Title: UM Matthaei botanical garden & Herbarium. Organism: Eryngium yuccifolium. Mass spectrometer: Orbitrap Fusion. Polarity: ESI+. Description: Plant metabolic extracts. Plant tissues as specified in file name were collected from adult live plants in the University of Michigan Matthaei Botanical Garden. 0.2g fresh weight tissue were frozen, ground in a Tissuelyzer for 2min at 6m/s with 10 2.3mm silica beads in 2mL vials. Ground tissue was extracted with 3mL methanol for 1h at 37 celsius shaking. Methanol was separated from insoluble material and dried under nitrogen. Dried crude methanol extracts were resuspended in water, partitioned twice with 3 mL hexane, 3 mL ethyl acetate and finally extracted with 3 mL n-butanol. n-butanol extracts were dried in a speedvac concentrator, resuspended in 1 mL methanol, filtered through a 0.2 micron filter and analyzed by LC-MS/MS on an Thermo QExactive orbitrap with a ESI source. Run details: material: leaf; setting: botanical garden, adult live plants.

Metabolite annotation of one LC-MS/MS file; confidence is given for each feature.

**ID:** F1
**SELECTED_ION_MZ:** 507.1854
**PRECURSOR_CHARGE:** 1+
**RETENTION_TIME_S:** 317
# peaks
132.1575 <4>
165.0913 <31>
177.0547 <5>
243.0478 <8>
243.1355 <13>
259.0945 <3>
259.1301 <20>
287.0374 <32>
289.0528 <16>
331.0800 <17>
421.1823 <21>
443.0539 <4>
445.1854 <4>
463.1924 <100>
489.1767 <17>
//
Not annotated.

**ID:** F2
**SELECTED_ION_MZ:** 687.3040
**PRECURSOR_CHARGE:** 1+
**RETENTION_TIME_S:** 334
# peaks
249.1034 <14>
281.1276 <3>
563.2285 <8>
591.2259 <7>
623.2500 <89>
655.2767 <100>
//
Not annotated.

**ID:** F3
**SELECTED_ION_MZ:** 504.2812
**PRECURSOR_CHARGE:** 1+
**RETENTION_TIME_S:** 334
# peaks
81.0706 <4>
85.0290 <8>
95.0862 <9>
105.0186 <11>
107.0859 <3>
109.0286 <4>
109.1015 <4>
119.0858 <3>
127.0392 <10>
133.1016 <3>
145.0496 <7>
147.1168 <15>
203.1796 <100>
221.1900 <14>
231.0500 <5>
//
C24H42NO10+; most likely C24H38O10 as [M+NH4]+. No structure assigned. Class: Prenol lipids. Estimated probability 0.99.
Fragment ions: m/z 85.0290 C4H5O2+; m/z 95.0862 C7H11+; m/z 105.0186 C3H5O4+; m/z 109.1015 C8H13+; m/z 127.0392 C6H7O3+; m/z 145.0496 C6H9O4+; m/z 147.1168 C11H15+; m/z 203.1796 C15H23+; m/z 221.1900 C15H25O+; m/z 231.0500 C9H11O7+

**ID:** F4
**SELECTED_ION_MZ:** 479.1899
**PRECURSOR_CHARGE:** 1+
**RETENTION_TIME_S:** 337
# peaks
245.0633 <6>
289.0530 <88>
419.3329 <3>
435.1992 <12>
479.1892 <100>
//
C22H32NaO10+; most likely C22H32O10 as [M+Na]+. No structure assigned. Estimated probability 0.99.
Fragment ions: m/z 245.0633 C8H14NaO7+; m/z 289.0530 C9H14NaO9+ (loss of C13H18O); m/z 435.1992 C21H32NaO8+ (loss of CO2); m/z 479.1892 C22H32NaO10+ precursor
Chance of each structure for C22H32O10 [M+Na]+: CC1=CC(=O)CC(C)(C)C1C=CC(C)OC1OC(COC(=O)CC(=O)O)C(O)C(O)C1O (in silico), p=0.16; CC(=O)C=CC1C(C)=CC(OC2OC(COC(=O)CC(=O)O)C(O)C(O)C2O)CC1(C)C (in silico), p=0.03; something else, p=0.81

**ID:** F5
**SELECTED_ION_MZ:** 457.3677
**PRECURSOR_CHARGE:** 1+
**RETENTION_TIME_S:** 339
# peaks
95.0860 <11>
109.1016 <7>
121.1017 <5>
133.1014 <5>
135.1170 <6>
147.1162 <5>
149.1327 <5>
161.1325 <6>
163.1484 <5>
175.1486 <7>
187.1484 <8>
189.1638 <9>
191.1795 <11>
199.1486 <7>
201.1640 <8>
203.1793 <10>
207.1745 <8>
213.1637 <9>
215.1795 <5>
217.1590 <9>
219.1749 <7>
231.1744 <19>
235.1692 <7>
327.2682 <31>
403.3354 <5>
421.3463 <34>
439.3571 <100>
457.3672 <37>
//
Ion formula C30H49O3+; adduct and structure open. Estimated probability 1.00.
Fragment ions: m/z 95.0860 C7H11+; m/z 109.1016 C8H13+; m/z 121.1017 C9H13+; m/z 133.1014 C10H13+; m/z 135.1170 C10H15+; m/z 149.1327 C11H17+; m/z 161.1325 C12H17+; m/z 163.1484 C12H19+; m/z 175.1486 C13H19+; m/z 187.1484 C14H19+; m/z 189.1638 C14H21+; m/z 191.1795 C14H23+; m/z 199.1486 C15H19+; m/z 201.1640 C15H21+; m/z 203.1793 C15H23+; m/z 207.1745 C14H23O+; m/z 213.1637 C16H21+; m/z 215.1795 C16H23+; m/z 217.1590 C15H21O+; m/z 219.1749 C15H23O+; m/z 231.1744 C16H23O+; m/z 235.1692 C15H23O2+; m/z 327.2682 C23H35O+ (loss of C7H14O2); m/z 421.3463 C30H45O+ (loss of 2 H2O); m/z 439.3571 C30H47O2+ (loss of H2O); m/z 457.3672 C30H49O3+ precursor

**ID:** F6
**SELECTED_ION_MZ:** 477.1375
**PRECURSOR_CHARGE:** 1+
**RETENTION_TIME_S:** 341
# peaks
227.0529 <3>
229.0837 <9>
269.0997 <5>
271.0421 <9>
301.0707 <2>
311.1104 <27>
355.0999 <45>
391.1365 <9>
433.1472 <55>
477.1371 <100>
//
C21H26NaO11+; most likely C21H26O11 as [M+Na]+. No structure assigned. Estimated probability 0.98.
Fragment ions: m/z 227.0529 C8H12NaO6+; m/z 229.0837 C12H14NaO3+; m/z 269.0997 C11H18NaO6+; m/z 311.1104 C13H20NaO7+ (loss of C8H6O4); m/z 355.0999 C14H20NaO9+ (loss of C7H6O2); m/z 391.1365 C18H24NaO8+ (loss of C3H2O3); m/z 433.1472 C20H26NaO9+ (loss of CO2); m/z 477.1371 C21H26NaO11+ precursor
Chance of each structure for C21H26O11 [M+Na]+: CC(=CCOC(=O)c1ccccc1)COC1OC(COC(=O)CC(=O)O)C(O)C(O)C1O (in silico), p=0.15; something else, p=0.85

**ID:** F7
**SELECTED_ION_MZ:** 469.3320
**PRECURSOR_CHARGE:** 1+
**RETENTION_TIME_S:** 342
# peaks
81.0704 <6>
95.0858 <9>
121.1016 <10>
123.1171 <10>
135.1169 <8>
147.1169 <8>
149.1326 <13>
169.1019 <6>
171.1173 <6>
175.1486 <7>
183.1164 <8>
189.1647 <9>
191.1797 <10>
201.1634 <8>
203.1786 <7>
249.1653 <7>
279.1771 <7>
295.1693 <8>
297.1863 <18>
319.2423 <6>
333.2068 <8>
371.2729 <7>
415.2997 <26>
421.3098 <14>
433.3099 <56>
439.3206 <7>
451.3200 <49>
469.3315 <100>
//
Ion formula C30H45O4+; adduct and structure open. Estimated probability 1.00.
Fragment ions: m/z 81.0704 C6H9+; m/z 95.0858 C7H11+; m/z 121.1016 C9H13+; m/z 123.1171 C9H15+; m/z 135.1169 C10H15+; m/z 147.1169 C11H15+; m/z 149.1326 C11H17+; m/z 169.1019 C13H13+; m/z 171.1173 C13H15+; m/z 175.1486 C13H19+; m/z 189.1647 C14H21+; m/z 191.1797 C14H23+; m/z 201.1634 C15H21+; m/z 249.1653 C19H21+; m/z 295.1693 C20H23O2+ (loss of C10H22O2); m/z 297.1863 C20H25O2+ (loss of C10H20O2); m/z 319.2423 C24H31+ (loss of C6H14O4); m/z 333.2068 C20H29O4+ (loss of C10H16); m/z 415.2997 C30H39O+ (loss of 3 H2O); m/z 433.3099 C30H41O2+ (loss of 2 H2O); m/z 439.3206 C29H43O3+ (loss of CH2O); m/z 469.3315 C30H45O4+ precursor

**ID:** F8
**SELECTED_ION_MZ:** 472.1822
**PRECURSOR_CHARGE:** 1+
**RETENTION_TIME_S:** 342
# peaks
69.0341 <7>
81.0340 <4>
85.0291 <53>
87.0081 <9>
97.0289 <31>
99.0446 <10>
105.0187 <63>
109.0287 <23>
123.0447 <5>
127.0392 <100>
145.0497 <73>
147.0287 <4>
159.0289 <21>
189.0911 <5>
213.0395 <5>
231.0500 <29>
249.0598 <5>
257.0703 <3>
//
C21H30NO11+; most likely C21H26O11 as [M+NH4]+. No structure assigned. Estimated probability 0.99.
Fragment ions: m/z 69.0341 C4H5O+; m/z 85.0291 C4H5O2+; m/z 87.0081 C3H3O3+; m/z 97.0289 C5H5O2+; m/z 99.0446 C5H7O2+; m/z 105.0187 C3H5O4+; m/z 109.0287 C6H5O2+; m/z 123.0447 C7H7O2+; m/z 127.0392 C6H7O3+; m/z 145.0497 C6H9O4+; m/z 159.0289 C6H7O5+; m/z 189.0911 C12H13O2+; m/z 213.0395 C9H9O6+; m/z 231.0500 C9H11O7+

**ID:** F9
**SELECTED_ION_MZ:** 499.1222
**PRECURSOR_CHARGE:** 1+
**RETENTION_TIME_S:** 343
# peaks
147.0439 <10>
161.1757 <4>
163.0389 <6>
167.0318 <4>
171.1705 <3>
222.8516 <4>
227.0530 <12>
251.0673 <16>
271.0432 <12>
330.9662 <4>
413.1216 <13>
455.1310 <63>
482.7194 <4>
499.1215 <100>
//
C23H24NaO11+; most likely C23H24O11 as [M+Na]+. No structure assigned. Estimated probability 0.97.
Fragment ions: m/z 147.0439 C9H7O2+; m/z 163.0389 C9H7O3+; m/z 167.0318 C6H8NaO4+; m/z 227.0530 C8H12NaO6+; m/z 271.0432 C9H12NaO8+; m/z 413.1216 C20H22NaO8+ (loss of C3H2O3); m/z 455.1310 C22H24NaO9+ (loss of CO2); m/z 499.1215 C23H24NaO11+ precursor
Chance of each structure for C23H24O11 [M+Na]+: O=C(O)CC(=O)OCC1OC(Oc2ccccc2COC(=O)c2ccccc2)C(O)C(O)C1O (in silico), p=0.20; something else, p=0.80

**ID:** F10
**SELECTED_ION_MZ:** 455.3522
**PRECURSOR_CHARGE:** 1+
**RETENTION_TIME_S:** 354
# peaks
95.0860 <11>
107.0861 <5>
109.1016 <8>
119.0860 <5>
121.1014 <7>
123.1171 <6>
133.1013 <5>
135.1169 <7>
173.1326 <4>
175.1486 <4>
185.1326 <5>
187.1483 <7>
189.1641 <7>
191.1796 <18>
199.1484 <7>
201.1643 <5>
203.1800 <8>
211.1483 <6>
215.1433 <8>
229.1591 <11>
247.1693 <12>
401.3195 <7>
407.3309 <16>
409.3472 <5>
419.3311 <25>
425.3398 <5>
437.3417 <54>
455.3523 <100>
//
Ion formula C30H47O3+; adduct and structure open. Class: Prenol lipids. Estimated probability 1.00.
Fragment ions: m/z 95.0860 C7H11+; m/z 107.0861 C8H11+; m/z 109.1016 C8H13+; m/z 119.0860 C9H11+; m/z 121.1014 C9H13+; m/z 123.1171 C9H15+; m/z 133.1013 C10H13+; m/z 135.1169 C10H15+; m/z 173.1326 C13H17+; m/z 175.1486 C13H19+; m/z 185.1326 C14H17+; m/z 187.1483 C14H19+; m/z 189.1641 C14H21+; m/z 191.1796 C14H23+; m/z 199.1484 C15H19+; m/z 201.1643 C15H21+; m/z 203.1800 C15H23+; m/z 211.1483 C16H19+; m/z 215.1433 C15H19O+; m/z 229.1591 C16H21O+; m/z 247.1693 C16H23O2+; m/z 407.3309 C29H43O+ (loss of CH4O2); m/z 409.3472 C29H45O+ (loss of CH2O2); m/z 419.3311 C30H43O+ (loss of 2 H2O); m/z 437.3417 C30H45O2+ (loss of H2O); m/z 455.3523 C30H47O3+ precursor

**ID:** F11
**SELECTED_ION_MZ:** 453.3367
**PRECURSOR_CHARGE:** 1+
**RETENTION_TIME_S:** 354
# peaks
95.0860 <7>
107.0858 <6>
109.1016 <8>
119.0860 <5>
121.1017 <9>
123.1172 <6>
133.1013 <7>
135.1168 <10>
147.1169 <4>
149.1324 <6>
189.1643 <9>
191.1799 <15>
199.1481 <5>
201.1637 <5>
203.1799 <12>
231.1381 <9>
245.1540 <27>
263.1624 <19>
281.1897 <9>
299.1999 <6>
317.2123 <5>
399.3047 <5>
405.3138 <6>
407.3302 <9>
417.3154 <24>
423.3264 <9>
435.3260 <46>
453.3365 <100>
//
Ion formula C30H45O3+; adduct and structure open. Estimated probability 1.00.
Fragment ions: m/z 95.0860 C7H11+; m/z 107.0858 C8H11+; m/z 109.1016 C8H13+; m/z 119.0860 C9H11+; m/z 121.1017 C9H13+; m/z 123.1172 C9H15+; m/z 133.1013 C10H13+; m/z 135.1168 C10H15+; m/z 147.1169 C11H15+; m/z 149.1324 C11H17+; m/z 189.1643 C14H21+; m/z 191.1799 C14H23+; m/z 199.1481 C15H19+; m/z 201.1637 C15H21+; m/z 203.1799 C15H23+; m/z 231.1381 C15H19O2+; m/z 245.1540 C16H21O2+; m/z 317.2123 C20H29O3+ (loss of C10H16); m/z 399.3047 C30H39+ (loss of 3 H2O); m/z 417.3154 C30H41O+ (loss of 2 H2O); m/z 423.3264 C29H43O2+ (loss of CH2O); m/z 435.3260 C30H43O2+ (loss of H2O); m/z 453.3365 C30H45O3+ precursor

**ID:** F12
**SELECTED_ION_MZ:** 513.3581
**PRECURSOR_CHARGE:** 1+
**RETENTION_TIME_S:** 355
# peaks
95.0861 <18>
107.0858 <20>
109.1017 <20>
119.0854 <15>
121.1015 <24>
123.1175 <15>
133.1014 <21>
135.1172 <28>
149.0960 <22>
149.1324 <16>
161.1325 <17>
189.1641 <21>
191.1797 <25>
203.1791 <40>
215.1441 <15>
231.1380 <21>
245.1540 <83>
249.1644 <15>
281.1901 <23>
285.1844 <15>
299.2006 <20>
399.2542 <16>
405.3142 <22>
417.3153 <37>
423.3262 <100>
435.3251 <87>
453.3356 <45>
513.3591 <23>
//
Ion formula C32H49O5+; adduct and structure open. Estimated probability 1.00.
Fragment ions: m/z 95.0861 C7H11+; m/z 107.0858 C8H11+; m/z 109.1017 C8H13+; m/z 119.0854 C9H11+; m/z 121.1015 C9H13+; m/z 123.1175 C9H15+; m/z 133.1014 C10H13+; m/z 135.1172 C10H15+; m/z 149.0960 C10H13O+; m/z 149.1324 C11H17+; m/z 161.1325 C12H17+; m/z 189.1641 C14H21+; m/z 191.1797 C14H23+; m/z 203.1791 C15H23+; m/z 215.1441 C15H19O+; m/z 231.1380 C15H19O2+; m/z 245.1540 C16H21O2+; m/z 249.1644 C19H21+; m/z 281.1901 C20H25O+; m/z 299.2006 C20H27O2+; m/z 399.2542 C25H35O4+ (loss of C7H14O); m/z 417.3153 C30H41O+ (loss of C2H8O4); m/z 423.3262 C29H43O2+ (loss of C3H6O3); m/z 513.3591 C32H49O5+ precursor

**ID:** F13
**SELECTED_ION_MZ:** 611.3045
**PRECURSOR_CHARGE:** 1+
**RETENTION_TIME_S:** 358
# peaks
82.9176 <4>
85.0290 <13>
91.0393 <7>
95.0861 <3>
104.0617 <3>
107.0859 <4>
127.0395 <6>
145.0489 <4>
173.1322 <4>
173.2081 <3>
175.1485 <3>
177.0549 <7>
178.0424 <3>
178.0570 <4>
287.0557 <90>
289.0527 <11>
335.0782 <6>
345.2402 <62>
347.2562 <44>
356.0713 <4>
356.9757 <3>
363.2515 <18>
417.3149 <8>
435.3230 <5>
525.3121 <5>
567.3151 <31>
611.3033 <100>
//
C29H48NaO12+; most likely C29H48O12 as [M+Na]+. No structure assigned. Class: Prenol lipids. Estimated probability 0.94.
Fragment ions: m/z 85.0290 C4H5O2+; m/z 91.0393 C3H7O3+; m/z 107.0859 C8H11+; m/z 127.0395 C6H7O3+; m/z 173.1322 C13H17+; m/z 177.0549 C10H9O3+; m/z 287.0557 C15H11O6+; m/z 335.0782 C16H15O8+; m/z 345.2402 C20H34NaO3+; m/z 347.2562 C20H36NaO3+; m/z 363.2515 C20H36NaO4+; m/z 567.3151 C28H48NaO10+ (loss of CO2); m/z 611.3033 C29H48NaO12+ precursor

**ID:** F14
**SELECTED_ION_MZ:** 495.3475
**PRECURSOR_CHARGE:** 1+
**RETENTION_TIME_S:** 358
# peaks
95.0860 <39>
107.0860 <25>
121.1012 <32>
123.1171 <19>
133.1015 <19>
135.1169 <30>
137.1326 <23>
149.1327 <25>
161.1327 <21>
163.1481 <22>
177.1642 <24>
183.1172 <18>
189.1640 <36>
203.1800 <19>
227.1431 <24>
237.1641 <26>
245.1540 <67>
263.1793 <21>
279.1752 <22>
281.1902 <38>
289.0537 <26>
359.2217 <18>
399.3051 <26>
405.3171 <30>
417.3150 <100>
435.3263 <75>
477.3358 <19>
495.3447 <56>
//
Unknown.

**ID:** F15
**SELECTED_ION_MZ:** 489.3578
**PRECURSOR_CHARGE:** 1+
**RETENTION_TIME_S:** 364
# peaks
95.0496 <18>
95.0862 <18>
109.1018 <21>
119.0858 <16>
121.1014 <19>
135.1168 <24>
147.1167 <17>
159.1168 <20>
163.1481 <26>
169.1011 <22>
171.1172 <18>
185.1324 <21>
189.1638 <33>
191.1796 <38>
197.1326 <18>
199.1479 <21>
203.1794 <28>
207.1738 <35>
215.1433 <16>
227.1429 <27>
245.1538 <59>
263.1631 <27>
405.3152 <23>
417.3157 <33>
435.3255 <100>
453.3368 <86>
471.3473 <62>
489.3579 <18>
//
Ion formula C30H49O5+; adduct and structure open. Estimated probability 1.00.
Fragment ions: m/z 95.0496 C6H7O+; m/z 95.0862 C7H11+; m/z 109.1018 C8H13+; m/z 119.0858 C9H11+; m/z 121.1014 C9H13+; m/z 135.1168 C10H15+; m/z 147.1167 C11H15+; m/z 159.1168 C12H15+; m/z 163.1481 C12H19+; m/z 169.1011 C13H13+; m/z 171.1172 C13H15+; m/z 185.1324 C14H17+; m/z 189.1638 C14H21+; m/z 191.1796 C14H23+; m/z 197.1326 C15H17+; m/z 199.1479 C15H19+; m/z 203.1794 C15H23+; m/z 215.1433 C15H19O+; m/z 227.1429 C16H19O+; m/z 245.1538 C16H21O2+; m/z 405.3152 C29H41O+ (loss of CH8O4); m/z 417.3157 C30H41O+ (loss of H8O4); m/z 435.3255 C30H43O2+ (loss of 3 H2O); m/z 453.3368 C30H45O3+ (loss of 2 H2O); m/z 471.3473 C30H47O4+ (loss of H2O); m/z 489.3579 C30H49O5+ precursor

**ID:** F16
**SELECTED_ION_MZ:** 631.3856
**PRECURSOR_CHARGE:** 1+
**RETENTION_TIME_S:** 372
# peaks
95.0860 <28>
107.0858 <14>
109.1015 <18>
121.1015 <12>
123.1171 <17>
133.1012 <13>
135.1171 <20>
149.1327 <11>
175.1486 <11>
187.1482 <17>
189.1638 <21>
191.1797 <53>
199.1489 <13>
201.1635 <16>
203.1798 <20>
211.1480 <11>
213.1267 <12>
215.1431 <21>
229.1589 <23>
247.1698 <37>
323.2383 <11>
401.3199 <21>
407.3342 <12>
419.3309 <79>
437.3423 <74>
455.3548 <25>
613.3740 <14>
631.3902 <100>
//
Not annotated.

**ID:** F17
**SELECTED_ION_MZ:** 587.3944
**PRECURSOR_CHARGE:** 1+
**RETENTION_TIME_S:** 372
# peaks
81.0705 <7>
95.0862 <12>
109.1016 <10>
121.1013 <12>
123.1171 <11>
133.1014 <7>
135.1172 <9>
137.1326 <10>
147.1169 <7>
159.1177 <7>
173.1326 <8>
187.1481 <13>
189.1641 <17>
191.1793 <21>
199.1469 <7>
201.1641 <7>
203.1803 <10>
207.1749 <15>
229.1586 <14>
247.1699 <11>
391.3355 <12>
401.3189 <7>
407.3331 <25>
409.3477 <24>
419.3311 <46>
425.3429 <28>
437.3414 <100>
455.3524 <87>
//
Ion formula C35H55O7+; adduct and structure open. Class: Prenol lipids. Estimated probability 0.99.
Fragment ions: m/z 81.0705 C6H9+; m/z 95.0862 C7H11+; m/z 109.1016 C8H13+; m/z 121.1013 C9H13+; m/z 123.1171 C9H15+; m/z 133.1014 C10H13+; m/z 135.1172 C10H15+; m/z 137.1326 C10H17+; m/z 147.1169 C11H15+; m/z 159.1177 C12H15+; m/z 173.1326 C13H17+; m/z 187.1481 C14H19+; m/z 189.1641 C14H21+; m/z 191.1793 C14H23+; m/z 201.1641 C15H21+; m/z 203.1803 C15H23+; m/z 207.1749 C14H23O+; m/z 229.1586 C16H21O+; m/z 247.1699 C16H23O2+; m/z 407.3331 C29H43O+ (loss of C6H12O6); m/z 409.3477 C29H45O+ (loss of C6H10O6); m/z 419.3311 C30H43O+ (loss of C5H12O6); m/z 425.3429 C29H45O2+ (loss of C6H10O5); m/z 437.3414 C30H45O2+ (loss of C5H10O5); m/z 455.3524 C30H47O3+ (loss of C5H8O4)

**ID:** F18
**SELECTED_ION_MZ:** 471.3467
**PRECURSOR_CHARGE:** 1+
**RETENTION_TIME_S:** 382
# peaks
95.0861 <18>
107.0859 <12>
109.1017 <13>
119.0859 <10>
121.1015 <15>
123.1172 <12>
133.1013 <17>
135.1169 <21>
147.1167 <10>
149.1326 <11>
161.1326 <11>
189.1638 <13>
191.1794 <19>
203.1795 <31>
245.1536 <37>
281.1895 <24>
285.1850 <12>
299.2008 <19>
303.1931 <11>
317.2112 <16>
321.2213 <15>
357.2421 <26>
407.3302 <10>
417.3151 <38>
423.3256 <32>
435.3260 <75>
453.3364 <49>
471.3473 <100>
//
Ion formula C30H47O4+; adduct and structure open. Estimated probability 1.00.
Fragment ions: m/z 95.0861 C7H11+; m/z 107.0859 C8H11+; m/z 109.1017 C8H13+; m/z 119.0859 C9H11+; m/z 121.1015 C9H13+; m/z 123.1172 C9H15+; m/z 133.1013 C10H13+; m/z 135.1169 C10H15+; m/z 147.1167 C11H15+; m/z 149.1326 C11H17+; m/z 161.1326 C12H17+; m/z 189.1638 C14H21+; m/z 191.1794 C14H23+; m/z 203.1795 C15H23+; m/z 245.1536 C16H21O2+; m/z 285.1850 C19H25O2+ (loss of C11H22O2); m/z 299.2008 C20H27O2+ (loss of C10H20O2); m/z 317.2112 C20H29O3+ (loss of C10H18O); m/z 417.3151 C30H41O+ (loss of 3 H2O); m/z 423.3256 C29H43O2+ (loss of CH4O2); m/z 435.3260 C30H43O2+ (loss of 2 H2O); m/z 453.3364 C30H45O3+ (loss of H2O); m/z 471.3473 C30H47O4+ precursor

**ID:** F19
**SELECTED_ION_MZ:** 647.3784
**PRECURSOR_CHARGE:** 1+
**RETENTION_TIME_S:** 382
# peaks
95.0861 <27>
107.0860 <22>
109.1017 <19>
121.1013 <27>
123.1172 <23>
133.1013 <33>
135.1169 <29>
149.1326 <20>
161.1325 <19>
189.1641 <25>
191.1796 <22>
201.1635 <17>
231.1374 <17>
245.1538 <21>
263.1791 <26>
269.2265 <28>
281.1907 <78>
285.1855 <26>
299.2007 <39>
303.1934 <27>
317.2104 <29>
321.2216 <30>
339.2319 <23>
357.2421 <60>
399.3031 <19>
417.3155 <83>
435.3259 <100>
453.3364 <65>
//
Ion formula C36H55O10+; adduct and structure open. Estimated probability 0.99.
Fragment ions: m/z 95.0861 C7H11+; m/z 107.0860 C8H11+; m/z 109.1017 C8H13+; m/z 121.1013 C9H13+; m/z 123.1172 C9H15+; m/z 133.1013 C10H13+; m/z 135.1169 C10H15+; m/z 149.1326 C11H17+; m/z 161.1325 C12H17+; m/z 189.1641 C14H21+; m/z 191.1796 C14H23+; m/z 201.1635 C15H21+; m/z 245.1538 C16H21O2+; m/z 269.2265 C20H29+; m/z 281.1907 C20H25O+; m/z 285.1855 C19H25O2+; m/z 299.2007 C20H27O2+; m/z 321.2216 C23H29O+; m/z 339.2319 C23H31O2+; m/z 417.3155 C30H41O+; m/z 435.3259 C30H43O2+; m/z 453.3364 C30H45O3+ (loss of C6H10O7)

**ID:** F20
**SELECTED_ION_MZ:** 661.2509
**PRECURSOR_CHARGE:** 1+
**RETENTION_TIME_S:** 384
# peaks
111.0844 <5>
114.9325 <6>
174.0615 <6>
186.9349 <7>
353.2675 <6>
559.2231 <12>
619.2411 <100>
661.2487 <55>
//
Unknown.

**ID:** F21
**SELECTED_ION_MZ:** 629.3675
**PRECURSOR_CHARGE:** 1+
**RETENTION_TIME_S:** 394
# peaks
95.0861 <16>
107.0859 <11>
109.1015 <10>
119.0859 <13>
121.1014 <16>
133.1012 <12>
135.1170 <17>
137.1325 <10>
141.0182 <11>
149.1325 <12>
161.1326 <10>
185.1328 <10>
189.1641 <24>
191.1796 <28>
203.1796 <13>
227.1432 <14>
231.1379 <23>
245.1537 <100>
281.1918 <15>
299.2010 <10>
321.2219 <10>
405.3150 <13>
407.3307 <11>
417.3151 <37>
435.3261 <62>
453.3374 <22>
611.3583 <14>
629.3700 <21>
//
Ion formula C36H53O9+; adduct and structure open. Estimated probability 0.99.
Fragment ions: m/z 95.0861 C7H11+; m/z 107.0859 C8H11+; m/z 109.1015 C8H13+; m/z 119.0859 C9H11+; m/z 121.1014 C9H13+; m/z 133.1012 C10H13+; m/z 135.1170 C10H15+; m/z 137.1325 C10H17+; m/z 141.0182 C6H5O4+; m/z 149.1325 C11H17+; m/z 161.1326 C12H17+; m/z 185.1328 C14H17+; m/z 189.1641 C14H21+; m/z 191.1796 C14H23+; m/z 203.1796 C15H23+; m/z 227.1432 C16H19O+; m/z 231.1379 C15H19O2+; m/z 245.1537 C16H21O2+; m/z 281.1918 C20H25O+; m/z 299.2010 C20H27O2+; m/z 321.2219 C23H29O+; m/z 405.3150 C29H41O+; m/z 407.3307 C29H43O+; m/z 417.3151 C30H41O+; m/z 435.3261 C30H43O2+ (loss of C6H10O7); m/z 453.3374 C30H45O3+ (loss of C6H8O6); m/z 611.3583 C36H51O8+ (loss of H2O); m/z 629.3700 C36H53O9+ precursor

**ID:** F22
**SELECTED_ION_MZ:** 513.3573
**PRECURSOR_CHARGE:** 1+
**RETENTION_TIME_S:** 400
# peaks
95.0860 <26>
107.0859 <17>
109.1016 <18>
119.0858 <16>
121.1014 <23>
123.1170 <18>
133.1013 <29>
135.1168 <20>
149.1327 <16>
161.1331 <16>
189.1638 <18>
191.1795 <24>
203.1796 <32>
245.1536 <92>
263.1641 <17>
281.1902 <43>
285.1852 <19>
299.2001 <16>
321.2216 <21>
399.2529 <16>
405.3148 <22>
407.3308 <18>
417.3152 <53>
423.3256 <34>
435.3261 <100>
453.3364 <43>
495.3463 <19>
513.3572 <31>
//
Ion formula C32H49O5+; adduct and structure open. Estimated probability 1.00.
Fragment ions: m/z 95.0860 C7H11+; m/z 107.0859 C8H11+; m/z 109.1016 C8H13+; m/z 119.0858 C9H11+; m/z 121.1014 C9H13+; m/z 123.1170 C9H15+; m/z 133.1013 C10H13+; m/z 135.1168 C10H15+; m/z 149.1327 C11H17+; m/z 161.1331 C12H17+; m/z 189.1638 C14H21+; m/z 191.1795 C14H23+; m/z 203.1796 C15H23+; m/z 245.1536 C16H21O2+; m/z 263.1641 C16H23O3+; m/z 281.1902 C20H25O+; m/z 285.1852 C19H25O2+; m/z 321.2216 C23H29O+ (loss of C9H20O4); m/z 399.2529 C25H35O4+ (loss of C7H14O); m/z 407.3308 C29H43O+ (loss of C3H6O4); m/z 417.3152 C30H41O+ (loss of C2H8O4); m/z 423.3256 C29H43O2+ (loss of C3H6O3); m/z 435.3261 C30H43O2+ (loss of C2H6O3); m/z 453.3364 C30H45O3+ (loss of C2H4O2); m/z 513.3572 C32H49O5+ precursor
